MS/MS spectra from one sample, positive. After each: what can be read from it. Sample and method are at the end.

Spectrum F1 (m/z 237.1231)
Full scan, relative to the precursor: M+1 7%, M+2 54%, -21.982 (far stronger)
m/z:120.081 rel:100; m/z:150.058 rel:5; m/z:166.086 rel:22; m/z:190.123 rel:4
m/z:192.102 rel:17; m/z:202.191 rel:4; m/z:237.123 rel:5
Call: Ion C12H17N2O3+, likely [M+H]+ of C12H16N2O3; structure open. Class: Carboxylic acids and derivatives. It comes off at 128 s. CE 35.
Peak assignments: m/z 237.123 C12H17N2O3+ precursor; m/z 192.102 C11H14NO2+ loss of CH3NO; m/z 166.086 C9H12NO2+ loss of C3H5NO; m/z 120.081 C8H10N+
Structure candidates for C12H16N2O3 [M+H]+, most likely first: 0.29 Ala-phe, CC(N)C(=O)NC(Cc1ccccc1)C(=O)O; 0.71 other

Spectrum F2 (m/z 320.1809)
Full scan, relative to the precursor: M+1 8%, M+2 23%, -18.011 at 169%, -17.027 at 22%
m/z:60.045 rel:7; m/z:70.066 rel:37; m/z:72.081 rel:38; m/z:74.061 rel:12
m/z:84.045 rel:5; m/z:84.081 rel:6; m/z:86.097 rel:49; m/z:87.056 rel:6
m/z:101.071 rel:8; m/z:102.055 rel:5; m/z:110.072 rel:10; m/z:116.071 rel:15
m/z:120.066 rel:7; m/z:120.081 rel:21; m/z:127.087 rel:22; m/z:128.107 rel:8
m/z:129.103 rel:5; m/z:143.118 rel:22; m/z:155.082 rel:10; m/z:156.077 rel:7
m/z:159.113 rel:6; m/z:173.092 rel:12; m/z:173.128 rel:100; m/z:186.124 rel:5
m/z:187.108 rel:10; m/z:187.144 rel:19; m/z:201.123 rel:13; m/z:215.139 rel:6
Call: Ion C13H26N3O6+, likely [M+H]+ of C13H25N3O6; structure open. It comes off at 128 s. CE 35.
Peak assignments: m/z 215.139 C10H19N2O3+; m/z 201.123 C9H17N2O3+; m/z 187.144 C9H19N2O2+; m/z 187.108 C8H15N2O3+; m/z 186.124 C8H16N3O2+; m/z 173.128 C8H17N2O2+; m/z 173.092 C7H13N2O3+; m/z 159.113 C7H15N2O2+; m/z 156.077 C6H10N3O2+; m/z 155.082 C7H11N2O2+; m/z 143.118 C7H15N2O+; m/z 129.103 C6H13N2O+; m/z 128.107 C7H14NO+; m/z 127.087 C6H11N2O+; m/z 120.081 C8H10N+; m/z 120.066 C4H10NO3+; m/z 116.071 C5H10NO2+; m/z 110.072 C5H8N3+; m/z 102.055 C4H8NO2+; m/z 101.071 C4H9N2O+; m/z 87.056 C3H7N2O+; m/z 86.097 C5H12N+; m/z 84.081 C5H10N+; m/z 84.045 C4H6NO+; m/z 74.061 C3H8NO+; m/z 72.081 C4H10N+; m/z 70.066 C4H8N+; m/z 60.045 C2H6NO+
Structure candidates for C13H25N3O6 [M+H]+, most likely first: 0.30 Ser-Leu-Thr, CC(C)CC(NC(=O)C(N)CO)C(=O)NC(C(=O)O)C(C)O; 0.12 Ser-Ile-Thr, CCC(C)C(NC(=O)C(N)CO)C(=O)NC(C(=O)O)C(C)O; 0.58 other

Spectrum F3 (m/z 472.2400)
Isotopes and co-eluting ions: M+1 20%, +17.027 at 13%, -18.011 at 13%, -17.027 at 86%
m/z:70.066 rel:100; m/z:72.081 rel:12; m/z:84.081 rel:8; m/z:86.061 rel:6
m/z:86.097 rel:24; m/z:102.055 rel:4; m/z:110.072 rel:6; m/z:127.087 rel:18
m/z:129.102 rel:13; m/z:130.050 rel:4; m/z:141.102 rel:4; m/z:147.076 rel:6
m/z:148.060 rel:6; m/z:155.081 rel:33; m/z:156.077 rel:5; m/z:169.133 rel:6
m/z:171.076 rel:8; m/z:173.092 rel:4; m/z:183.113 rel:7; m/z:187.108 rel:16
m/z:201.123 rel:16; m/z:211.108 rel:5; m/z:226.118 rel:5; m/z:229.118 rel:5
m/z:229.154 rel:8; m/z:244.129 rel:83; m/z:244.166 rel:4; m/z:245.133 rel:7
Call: Ion C20H34N5O8+, likely [M+H]+ of C20H33N5O8; structure open. It comes off at 129 s. CE 35.
Peak assignments: m/z 244.166 C11H22N3O3+; m/z 244.129 C10H18N3O4+; m/z 229.154 C11H21N2O3+; m/z 229.118 C10H17N2O4+; m/z 226.118 C10H16N3O3+; m/z 211.108 C10H15N2O3+; m/z 201.123 C9H17N2O3+; m/z 187.108 C8H15N2O3+; m/z 183.113 C9H15N2O2+; m/z 173.092 C7H13N2O3+; m/z 171.076 C7H11N2O3+; m/z 169.133 C9H17N2O+; m/z 156.077 C6H10N3O2+; m/z 155.081 C7H11N2O2+; m/z 148.060 C5H10NO4+; m/z 147.076 C5H11N2O3+; m/z 141.102 C7H13N2O+; m/z 130.050 C5H8NO3+; m/z 129.102 C6H13N2O+; m/z 127.087 C6H11N2O+; m/z 110.072 C5H8N3+; m/z 102.055 C4H8NO2+; m/z 86.097 C5H12N+; m/z 86.061 C4H8NO+; m/z 84.081 C5H10N+; m/z 72.081 C4H10N+; m/z 70.066 C4H8N+

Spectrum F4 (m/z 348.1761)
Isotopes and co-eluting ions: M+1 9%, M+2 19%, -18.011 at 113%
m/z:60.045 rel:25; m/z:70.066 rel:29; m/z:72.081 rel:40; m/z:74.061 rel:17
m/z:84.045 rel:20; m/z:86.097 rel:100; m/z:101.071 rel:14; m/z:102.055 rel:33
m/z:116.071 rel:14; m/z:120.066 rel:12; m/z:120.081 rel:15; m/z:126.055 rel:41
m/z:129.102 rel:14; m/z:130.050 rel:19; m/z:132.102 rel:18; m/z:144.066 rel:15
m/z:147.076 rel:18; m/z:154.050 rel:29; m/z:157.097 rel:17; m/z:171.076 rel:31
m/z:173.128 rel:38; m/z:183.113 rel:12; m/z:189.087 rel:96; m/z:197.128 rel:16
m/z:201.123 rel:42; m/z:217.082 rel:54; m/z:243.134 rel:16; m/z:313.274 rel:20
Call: Ion C14H26N3O7+, likely [M+H]+ of C14H25N3O7; structure open. It comes off at 129 s. CE 35.
Peak assignments: m/z 243.134 C11H19N2O4+; m/z 217.082 C8H13N2O5+; m/z 201.123 C9H17N2O3+; m/z 197.128 C10H17N2O2+; m/z 189.087 C7H13N2O4+; m/z 183.113 C9H15N2O2+; m/z 173.128 C8H17N2O2+; m/z 171.076 C7H11N2O3+; m/z 157.097 C7H13N2O2+; m/z 154.050 C7H8NO3+; m/z 147.076 C5H11N2O3+; m/z 144.066 C6H10NO3+; m/z 132.102 C6H14NO2+; m/z 130.050 C5H8NO3+; m/z 129.102 C6H13N2O+; m/z 126.055 C6H8NO2+; m/z 120.081 C8H10N+; m/z 120.066 C4H10NO3+; m/z 116.071 C5H10NO2+; m/z 102.055 C4H8NO2+; m/z 101.071 C4H9N2O+; m/z 86.097 C5H12N+; m/z 84.045 C4H6NO+; m/z 74.061 C3H8NO+; m/z 72.081 C4H10N+; m/z 70.066 C4H8N+; m/z 60.045 C2H6NO+

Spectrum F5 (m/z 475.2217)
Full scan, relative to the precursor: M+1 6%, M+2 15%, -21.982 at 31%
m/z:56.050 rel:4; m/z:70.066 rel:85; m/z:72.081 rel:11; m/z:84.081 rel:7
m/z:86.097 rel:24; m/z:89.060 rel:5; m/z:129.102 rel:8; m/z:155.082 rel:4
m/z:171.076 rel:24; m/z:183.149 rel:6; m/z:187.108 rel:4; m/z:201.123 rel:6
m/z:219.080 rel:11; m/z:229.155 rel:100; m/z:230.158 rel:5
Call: Composition C20H35N4O7S+; not identified further. It comes off at 129 s. CE 35.
Peak assignments: m/z 229.155 C11H21N2O3+; m/z 219.080 C8H15N2O3S+; m/z 201.123 C9H17N2O3+; m/z 187.108 C8H15N2O3+; m/z 183.149 C10H19N2O+; m/z 171.076 C7H11N2O3+; m/z 155.082 C7H11N2O2+; m/z 129.102 C6H13N2O+; m/z 89.060 C4H9O2+; m/z 86.097 C5H12N+; m/z 84.081 C5H10N+; m/z 72.081 C4H10N+; m/z 70.066 C4H8N+; m/z 56.050 C3H6N+

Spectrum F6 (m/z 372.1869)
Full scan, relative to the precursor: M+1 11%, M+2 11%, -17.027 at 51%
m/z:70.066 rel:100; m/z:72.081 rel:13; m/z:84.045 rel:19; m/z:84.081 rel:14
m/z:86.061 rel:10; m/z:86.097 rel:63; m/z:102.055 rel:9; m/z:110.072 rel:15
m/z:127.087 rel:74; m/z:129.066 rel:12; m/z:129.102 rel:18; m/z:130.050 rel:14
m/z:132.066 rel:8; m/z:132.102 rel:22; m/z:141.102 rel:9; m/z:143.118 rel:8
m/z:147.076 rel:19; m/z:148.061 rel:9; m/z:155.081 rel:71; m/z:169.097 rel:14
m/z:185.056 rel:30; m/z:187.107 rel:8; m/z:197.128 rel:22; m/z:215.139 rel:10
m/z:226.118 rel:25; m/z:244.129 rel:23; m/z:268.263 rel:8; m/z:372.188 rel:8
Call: Ion C15H26N5O6+, likely [M+H]+ of C15H25N5O6; structure open. Class: Polypeptides. It comes off at 129 s. CE 35.
Peak assignments: m/z 372.188 C15H26N5O6+ precursor; m/z 244.129 C10H18N3O4+; m/z 226.118 C10H16N3O3+; m/z 215.139 C10H19N2O3+; m/z 197.128 C10H17N2O2+; m/z 187.107 C8H15N2O3+; m/z 185.056 C7H9N2O4+; m/z 169.097 C8H13N2O2+; m/z 155.081 C7H11N2O2+; m/z 148.061 C5H10NO4+; m/z 147.076 C5H11N2O3+; m/z 143.118 C7H15N2O+; m/z 141.102 C7H13N2O+; m/z 132.102 C6H14NO2+; m/z 132.066 C5H10NO3+; m/z 130.050 C5H8NO3+; m/z 129.102 C6H13N2O+; m/z 129.066 C5H9N2O2+; m/z 127.087 C6H11N2O+; m/z 110.072 C5H8N3+; m/z 102.055 C4H8NO2+; m/z 86.097 C5H12N+; m/z 86.061 C4H8NO+; m/z 84.081 C5H10N+; m/z 84.045 C4H6NO+; m/z 72.081 C4H10N+; m/z 70.066 C4H8N+

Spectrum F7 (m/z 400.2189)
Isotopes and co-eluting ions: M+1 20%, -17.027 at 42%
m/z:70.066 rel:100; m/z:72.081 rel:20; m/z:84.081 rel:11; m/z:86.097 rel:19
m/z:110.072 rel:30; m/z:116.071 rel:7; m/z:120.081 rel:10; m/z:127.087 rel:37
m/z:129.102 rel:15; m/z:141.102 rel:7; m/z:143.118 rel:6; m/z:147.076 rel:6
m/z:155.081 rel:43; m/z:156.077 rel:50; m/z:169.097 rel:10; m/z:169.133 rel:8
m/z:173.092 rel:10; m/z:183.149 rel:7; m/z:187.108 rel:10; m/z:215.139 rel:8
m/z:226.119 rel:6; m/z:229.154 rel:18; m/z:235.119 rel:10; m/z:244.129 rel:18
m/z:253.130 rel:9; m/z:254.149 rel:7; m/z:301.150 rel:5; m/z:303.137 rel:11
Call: Ion C17H30N5O6+, likely [M+H]+ of C17H29N5O6; structure open. Class: Polypeptides. It comes off at 130 s. CE 35.
Peak assignments: m/z 301.150 C12H21N4O5+ loss of C5H9NO; m/z 253.130 C11H17N4O3+; m/z 244.129 C10H18N3O4+; m/z 229.154 C11H21N2O3+; m/z 226.119 C10H16N3O3+; m/z 215.139 C10H19N2O3+; m/z 187.108 C8H15N2O3+; m/z 183.149 C10H19N2O+; m/z 173.092 C7H13N2O3+; m/z 169.133 C9H17N2O+; m/z 169.097 C8H13N2O2+; m/z 156.077 C6H10N3O2+; m/z 155.081 C7H11N2O2+; m/z 147.076 C5H11N2O3+; m/z 143.118 C7H15N2O+; m/z 141.102 C7H13N2O+; m/z 129.102 C6H13N2O+; m/z 127.087 C6H11N2O+; m/z 120.081 C8H10N+; m/z 116.071 C5H10NO2+; m/z 110.072 C5H8N3+; m/z 86.097 C5H12N+; m/z 84.081 C5H10N+; m/z 72.081 C4H10N+; m/z 70.066 C4H8N+

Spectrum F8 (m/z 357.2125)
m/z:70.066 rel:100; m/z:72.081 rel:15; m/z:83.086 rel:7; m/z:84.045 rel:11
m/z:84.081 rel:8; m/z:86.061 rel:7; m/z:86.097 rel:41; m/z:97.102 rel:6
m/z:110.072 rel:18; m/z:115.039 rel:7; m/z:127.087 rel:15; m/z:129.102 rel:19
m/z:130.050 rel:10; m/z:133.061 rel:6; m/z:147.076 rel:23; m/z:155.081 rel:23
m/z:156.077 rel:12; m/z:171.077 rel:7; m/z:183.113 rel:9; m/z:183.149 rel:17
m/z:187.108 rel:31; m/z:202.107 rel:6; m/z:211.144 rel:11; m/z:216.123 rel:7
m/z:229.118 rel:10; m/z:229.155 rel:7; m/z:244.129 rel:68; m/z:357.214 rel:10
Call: Ion C16H29N4O5+, likely [M+H]+ of C16H28N4O5; structure open. It comes off at 131 s. CE 35.
Peak assignments: m/z 357.214 C16H29N4O5+ precursor; m/z 244.129 C10H18N3O4+; m/z 229.155 C11H21N2O3+; m/z 229.118 C10H17N2O4+; m/z 216.123 C10H18NO4+; m/z 211.144 C11H19N2O2+; m/z 202.107 C9H16NO4+; m/z 187.108 C8H15N2O3+; m/z 183.149 C10H19N2O+; m/z 183.113 C9H15N2O2+; m/z 171.077 C7H11N2O3+; m/z 156.077 C6H10N3O2+; m/z 155.081 C7H11N2O2+; m/z 147.076 C5H11N2O3+; m/z 133.061 C4H9N2O3+; m/z 130.050 C5H8NO3+; m/z 129.102 C6H13N2O+; m/z 127.087 C6H11N2O+; m/z 115.039 C5H7O3+; m/z 110.072 C5H8N3+; m/z 97.102 C7H13+; m/z 86.097 C5H12N+; m/z 86.061 C4H8NO+; m/z 84.081 C5H10N+; m/z 84.045 C4H6NO+; m/z 83.086 C6H11+; m/z 72.081 C4H10N+; m/z 70.066 C4H8N+

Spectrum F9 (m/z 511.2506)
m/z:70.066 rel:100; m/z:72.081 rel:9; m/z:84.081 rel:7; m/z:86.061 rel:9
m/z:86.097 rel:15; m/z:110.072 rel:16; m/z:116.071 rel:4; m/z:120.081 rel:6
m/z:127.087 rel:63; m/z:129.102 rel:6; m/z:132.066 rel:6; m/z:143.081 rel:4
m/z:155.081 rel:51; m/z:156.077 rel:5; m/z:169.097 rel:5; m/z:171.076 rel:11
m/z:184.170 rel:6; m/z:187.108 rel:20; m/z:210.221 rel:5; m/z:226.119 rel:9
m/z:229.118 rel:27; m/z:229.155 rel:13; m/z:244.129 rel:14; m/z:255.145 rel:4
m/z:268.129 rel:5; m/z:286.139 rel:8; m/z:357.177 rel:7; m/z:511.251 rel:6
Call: Ion C22H35N6O8+, likely [M+H]+ of C22H34N6O8; structure open. Class: Polypeptides. It comes off at 133 s. CE 35.
Peak assignments: m/z 511.251 C22H35N6O8+ precursor; m/z 357.177 C15H25N4O6+; m/z 244.129 C10H18N3O4+; m/z 229.155 C11H21N2O3+; m/z 229.118 C10H17N2O4+; m/z 226.119 C10H16N3O3+; m/z 210.221 C14H28N+; m/z 187.108 C8H15N2O3+; m/z 184.170 C11H22NO+; m/z 171.076 C7H11N2O3+; m/z 169.097 C8H13N2O2+; m/z 156.077 C6H10N3O2+; m/z 155.081 C7H11N2O2+; m/z 143.081 C6H11N2O2+; m/z 132.066 C5H10NO3+; m/z 129.102 C6H13N2O+; m/z 127.087 C6H11N2O+; m/z 120.081 C8H10N+; m/z 116.071 C5H10NO2+; m/z 110.072 C5H8N3+; m/z 86.097 C5H12N+; m/z 86.061 C4H8NO+; m/z 84.081 C5H10N+; m/z 72.081 C4H10N+; m/z 70.066 C4H8N+
Structure candidates for C22H34N6O8 [M+H]+, most likely first: 0.11 CC(NC(=O)C1CCCN1C(=O)CN)C(=O)NCC(=O)N1CCCC1C(=O)N1CC(O)CC1C(=O)O (in silico); 0.89 other

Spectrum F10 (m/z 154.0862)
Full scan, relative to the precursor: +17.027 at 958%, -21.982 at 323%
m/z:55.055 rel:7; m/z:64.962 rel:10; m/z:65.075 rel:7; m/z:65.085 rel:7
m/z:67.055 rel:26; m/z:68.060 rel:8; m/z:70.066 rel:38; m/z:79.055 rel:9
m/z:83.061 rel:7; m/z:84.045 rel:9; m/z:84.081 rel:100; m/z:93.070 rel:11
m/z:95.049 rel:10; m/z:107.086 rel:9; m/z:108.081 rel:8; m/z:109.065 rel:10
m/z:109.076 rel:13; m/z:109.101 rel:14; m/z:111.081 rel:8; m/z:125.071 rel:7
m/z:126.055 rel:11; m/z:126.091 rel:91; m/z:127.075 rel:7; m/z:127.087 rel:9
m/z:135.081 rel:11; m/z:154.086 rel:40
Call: Composition C8H12NO2+; not identified further. It comes off at 133 s. CE 35.
Peak assignments: m/z 154.086 C8H12NO2+ precursor; m/z 127.075 C7H11O2+ loss of HCN; m/z 126.091 C7H12NO+ loss of CO; m/z 126.055 C6H8NO2+ loss of C2H4; m/z 111.081 C7H11O+ loss of HNCO; m/z 109.065 C7H9O+ loss of CH3NO; m/z 108.081 C7H10N+ loss of CH2O2; m/z 95.049 C6H7O+ loss of C2H5NO; m/z 93.070 C7H9+ loss of CH3NO2; m/z 84.081 C5H10N+ loss of C3H2O2; m/z 84.045 C4H6NO+ loss of C4H6O; m/z 79.055 C6H7+ loss of C2H5NO2; m/z 70.066 C4H8N+ loss of C4H4O2; m/z 67.055 C5H7+ loss of C3H5NO2; m/z 55.055 C4H7+ loss of C4H5NO2

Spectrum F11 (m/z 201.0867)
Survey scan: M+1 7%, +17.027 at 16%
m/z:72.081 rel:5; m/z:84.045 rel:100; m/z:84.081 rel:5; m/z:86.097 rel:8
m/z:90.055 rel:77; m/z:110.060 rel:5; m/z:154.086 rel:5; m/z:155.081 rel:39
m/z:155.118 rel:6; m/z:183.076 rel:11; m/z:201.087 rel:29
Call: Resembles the [M+H]+ spectrum of Pyroglutamylvaline (CC(C)C(NC(=O)C1CCC(=O)N1)C(=O)O, m/z 229.1183); the precursor differs by -C2H4. Formula C8H12N2O4, [M+H]+. The scaffold is a hypothesis. It comes off at 134 s. CE 35.
Peak assignments: m/z 201.087 C8H13N2O4+ precursor; m/z 183.076 C8H11N2O3+ loss of H2O; m/z 155.081 C7H11N2O2+ loss of CH2O2; m/z 110.060 C6H8NO+ loss of C2H5NO3; m/z 90.055 C3H8NO2+; m/z 86.097 C5H12N+; m/z 84.045 C4H6NO+; m/z 72.081 C4H10N+

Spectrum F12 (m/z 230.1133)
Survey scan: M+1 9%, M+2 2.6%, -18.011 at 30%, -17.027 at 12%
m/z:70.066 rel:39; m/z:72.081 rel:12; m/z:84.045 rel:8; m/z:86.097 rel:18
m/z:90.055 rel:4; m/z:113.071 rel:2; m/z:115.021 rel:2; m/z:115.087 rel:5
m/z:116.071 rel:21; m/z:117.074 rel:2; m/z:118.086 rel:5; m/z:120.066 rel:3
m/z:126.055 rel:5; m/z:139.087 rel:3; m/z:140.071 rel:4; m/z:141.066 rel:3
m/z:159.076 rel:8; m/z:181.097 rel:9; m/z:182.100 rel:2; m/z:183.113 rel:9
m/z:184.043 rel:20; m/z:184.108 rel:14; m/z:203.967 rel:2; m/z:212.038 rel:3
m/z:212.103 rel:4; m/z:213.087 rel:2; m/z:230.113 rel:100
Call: Ion C9H16N3O4+, likely [M+H]+ of C9H15N3O4; structure open. It comes off at 135 s. CE 35.
Peak assignments: m/z 230.113 C9H16N3O4+ precursor; m/z 213.087 C9H13N2O4+ loss of NH3; m/z 212.103 C9H14N3O3+ loss of H2O; m/z 184.108 C8H14N3O2+ loss of CH2O2; m/z 159.076 C6H11N2O3+ loss of C3H5NO; m/z 141.066 C6H9N2O2+ loss of C3H7NO2; m/z 140.071 C7H10NO2+ loss of C2H6N2O2; m/z 139.087 C7H11N2O+ loss of C2H5NO3; m/z 126.055 C6H8NO2+; m/z 120.066 C4H10NO3+; m/z 118.086 C5H12NO2+; m/z 116.071 C5H10NO2+; m/z 115.087 C5H11N2O+; m/z 113.071 C5H9N2O+; m/z 90.055 C3H8NO2+; m/z 86.097 C5H12N+; m/z 84.045 C4H6NO+; m/z 72.081 C4H10N+; m/z 70.066 C4H8N+

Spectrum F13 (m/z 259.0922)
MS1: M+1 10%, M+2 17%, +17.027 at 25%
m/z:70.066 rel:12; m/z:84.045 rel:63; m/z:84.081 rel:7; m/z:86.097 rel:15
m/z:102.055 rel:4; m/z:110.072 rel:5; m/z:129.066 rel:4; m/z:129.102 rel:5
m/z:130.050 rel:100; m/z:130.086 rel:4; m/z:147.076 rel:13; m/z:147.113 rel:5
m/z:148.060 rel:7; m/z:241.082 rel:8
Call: Composition C10H15N2O6+; not identified further. Class: Carboxylic acids and derivatives. It comes off at 136 s. CE 35.
Peak assignments: m/z 241.082 C10H13N2O5+ loss of H2O; m/z 148.060 C5H10NO4+; m/z 147.076 C5H11N2O3+; m/z 130.086 C6H12NO2+; m/z 130.050 C5H8NO3+; m/z 129.102 C6H13N2O+; m/z 129.066 C5H9N2O2+; m/z 102.055 C4H8NO2+; m/z 86.097 C5H12N+; m/z 84.081 C5H10N+; m/z 84.045 C4H6NO+; m/z 70.066 C4H8N+

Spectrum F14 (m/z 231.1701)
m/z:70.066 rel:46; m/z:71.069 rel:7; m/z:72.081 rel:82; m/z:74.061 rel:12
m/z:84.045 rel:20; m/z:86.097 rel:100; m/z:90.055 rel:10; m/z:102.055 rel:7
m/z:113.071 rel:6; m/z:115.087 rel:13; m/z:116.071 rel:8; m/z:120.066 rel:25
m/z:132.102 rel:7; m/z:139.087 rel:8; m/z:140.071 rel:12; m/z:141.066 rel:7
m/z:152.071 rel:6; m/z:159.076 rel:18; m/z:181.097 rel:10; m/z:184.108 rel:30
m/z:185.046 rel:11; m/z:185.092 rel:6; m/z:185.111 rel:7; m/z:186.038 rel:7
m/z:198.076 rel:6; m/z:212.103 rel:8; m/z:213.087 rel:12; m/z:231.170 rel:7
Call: Composition C11H23N2O3+; not identified further. Class: Carboxylic acids and derivatives. It comes off at 137 s. CE 35.
Peak assignments: m/z 231.170 C11H23N2O3+ precursor; m/z 159.076 C6H11N2O3+ loss of C5H12; m/z 132.102 C6H14NO2+ loss of C5H9NO; m/z 120.066 C4H10NO3+; m/z 116.071 C5H10NO2+; m/z 115.087 C5H11N2O+; m/z 113.071 C5H9N2O+; m/z 102.055 C4H8NO2+; m/z 90.055 C3H8NO2+; m/z 86.097 C5H12N+; m/z 84.045 C4H6NO+; m/z 74.061 C3H8NO+; m/z 72.081 C4H10N+; m/z 70.066 C4H8N+

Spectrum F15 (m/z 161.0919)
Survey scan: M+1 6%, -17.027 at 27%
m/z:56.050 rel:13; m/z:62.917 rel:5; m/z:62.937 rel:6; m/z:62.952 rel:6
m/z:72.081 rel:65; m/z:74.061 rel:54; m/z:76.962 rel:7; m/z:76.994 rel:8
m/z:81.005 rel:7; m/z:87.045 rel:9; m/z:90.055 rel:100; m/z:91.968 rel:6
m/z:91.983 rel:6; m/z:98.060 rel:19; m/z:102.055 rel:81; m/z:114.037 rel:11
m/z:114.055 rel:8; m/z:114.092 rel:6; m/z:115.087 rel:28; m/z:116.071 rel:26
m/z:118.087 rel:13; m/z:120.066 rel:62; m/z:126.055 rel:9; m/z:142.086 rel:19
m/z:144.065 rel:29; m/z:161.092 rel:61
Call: Composition C6H13N2O3+; not identified further. Class: Carboxylic acids and derivatives. It comes off at 137 s. CE 35.
Peak assignments: m/z 161.092 C6H13N2O3+ precursor; m/z 144.065 C6H10NO3+ loss of NH3; m/z 126.055 C6H8NO2+ loss of H2O + NH3; m/z 120.066 C4H10NO3+ loss of C2H3N; m/z 118.087 C5H12NO2+ loss of HNCO; m/z 116.071 C5H10NO2+ loss of CH3NO; m/z 115.087 C5H11N2O+ loss of CH2O2; m/z 114.055 C5H8NO2+ loss of CH5NO; m/z 102.055 C4H8NO2+ loss of C2H5NO; m/z 98.060 C5H8NO+ loss of CH5NO2; m/z 90.055 C3H8NO2+ loss of C3H5NO; m/z 87.045 C4H7O2+ loss of C2H6N2O; m/z 74.061 C3H8NO+ loss of C3H5NO2; m/z 72.081 C4H10N+ loss of C2H3NO3; m/z 56.050 C3H6N+

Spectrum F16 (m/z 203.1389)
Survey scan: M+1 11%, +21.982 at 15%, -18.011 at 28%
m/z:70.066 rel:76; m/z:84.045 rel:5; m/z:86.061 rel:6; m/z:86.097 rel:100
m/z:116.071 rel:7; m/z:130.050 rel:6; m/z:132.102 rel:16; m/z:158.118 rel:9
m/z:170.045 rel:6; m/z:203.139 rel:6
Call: Ion C9H19N2O3+, likely [M+H]+ of C9H18N2O3; structure open. Class: Carboxylic acids and derivatives. It comes off at 137 s. CE 35.
Peak assignments: m/z 203.139 C9H19N2O3+ precursor; m/z 158.118 C8H16NO2+ loss of CH3NO; m/z 132.102 C6H14NO2+ loss of C3H5NO; m/z 130.050 C5H8NO3+ loss of C4H11N; m/z 116.071 C5H10NO2+ loss of C4H9NO; m/z 86.097 C5H12N+; m/z 86.061 C4H8NO+; m/z 84.045 C4H6NO+; m/z 70.066 C4H8N+

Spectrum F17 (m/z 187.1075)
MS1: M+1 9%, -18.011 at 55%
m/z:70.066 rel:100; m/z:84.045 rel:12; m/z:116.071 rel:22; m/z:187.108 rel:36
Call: Composition C8H15N2O3+; not identified further. Class: Carboxylic acids and derivatives. It comes off at 138 s. CE 35.
Peak assignments: m/z 187.108 C8H15N2O3+ precursor; m/z 116.071 C5H10NO2+ loss of C3H5NO; m/z 84.045 C4H6NO+; m/z 70.066 C4H8N+

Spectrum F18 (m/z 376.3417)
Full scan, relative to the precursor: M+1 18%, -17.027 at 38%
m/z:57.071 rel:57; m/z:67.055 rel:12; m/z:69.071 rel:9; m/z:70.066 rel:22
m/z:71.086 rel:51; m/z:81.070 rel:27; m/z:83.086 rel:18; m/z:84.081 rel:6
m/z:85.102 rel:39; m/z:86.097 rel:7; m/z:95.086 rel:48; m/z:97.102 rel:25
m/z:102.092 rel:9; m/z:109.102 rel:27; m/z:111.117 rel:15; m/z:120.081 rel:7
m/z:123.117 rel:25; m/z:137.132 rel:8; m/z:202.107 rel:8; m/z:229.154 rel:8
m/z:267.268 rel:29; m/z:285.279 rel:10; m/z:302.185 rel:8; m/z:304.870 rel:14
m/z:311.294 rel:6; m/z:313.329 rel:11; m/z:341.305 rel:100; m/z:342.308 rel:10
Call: Composition C21H46NO4+; not identified further. Class: Glycerolipids. It comes off at 141 s. CE 35.
Peak assignments: m/z 341.305 C21H41O3+ loss of H2O + NH3; m/z 311.294 C20H39O2+ loss of CH7NO2; m/z 285.279 C18H37O2+ loss of C3H9NO2; m/z 267.268 C18H35O+; m/z 137.132 C10H17+; m/z 123.117 C9H15+; m/z 111.117 C8H15+; m/z 109.102 C8H13+; m/z 97.102 C7H13+; m/z 95.086 C7H11+; m/z 85.102 C6H13+; m/z 83.086 C6H11+; m/z 81.070 C6H9+; m/z 71.086 C5H11+; m/z 69.071 C5H9+; m/z 67.055 C5H7+; m/z 57.071 C4H9+

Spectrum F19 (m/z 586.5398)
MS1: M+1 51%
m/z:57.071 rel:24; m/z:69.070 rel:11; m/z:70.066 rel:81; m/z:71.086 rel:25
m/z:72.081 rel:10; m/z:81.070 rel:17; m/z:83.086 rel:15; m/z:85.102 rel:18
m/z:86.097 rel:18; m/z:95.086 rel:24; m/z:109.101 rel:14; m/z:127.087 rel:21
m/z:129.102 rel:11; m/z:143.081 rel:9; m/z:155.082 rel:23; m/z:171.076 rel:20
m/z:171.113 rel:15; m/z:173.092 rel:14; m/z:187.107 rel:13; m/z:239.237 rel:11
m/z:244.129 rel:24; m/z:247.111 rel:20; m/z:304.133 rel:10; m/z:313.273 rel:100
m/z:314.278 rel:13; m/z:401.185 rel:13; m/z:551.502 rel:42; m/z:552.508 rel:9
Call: Composition C35H72NO5+; not identified further. Class: Glycerolipids. It comes off at 141 s. CE 35.
Peak assignments: m/z 313.273 C19H37O3+; m/z 239.237 C16H31O+; m/z 109.101 C8H13+; m/z 95.086 C7H11+; m/z 85.102 C6H13+; m/z 83.086 C6H11+; m/z 81.070 C6H9+; m/z 71.086 C5H11+; m/z 69.070 C5H9+; m/z 57.071 C4H9+

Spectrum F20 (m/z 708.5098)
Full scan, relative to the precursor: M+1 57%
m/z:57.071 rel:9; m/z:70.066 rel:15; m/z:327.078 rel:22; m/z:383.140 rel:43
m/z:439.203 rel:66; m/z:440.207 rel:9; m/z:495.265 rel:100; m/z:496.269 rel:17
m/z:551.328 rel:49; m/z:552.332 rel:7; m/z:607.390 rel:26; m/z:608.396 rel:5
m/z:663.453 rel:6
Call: No confident match or formula. It comes off at 142 s. CE 35.

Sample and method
Species: Bacteroides thetaiotaomicron
Mass spectrometer: Thermo Q-Exactive HF
Method: HILIC-HRMS
Material: microbial cells
Time: 24 h
Strain: ATCC 29148
Treatment: 13C-labelled inulin tracer
Data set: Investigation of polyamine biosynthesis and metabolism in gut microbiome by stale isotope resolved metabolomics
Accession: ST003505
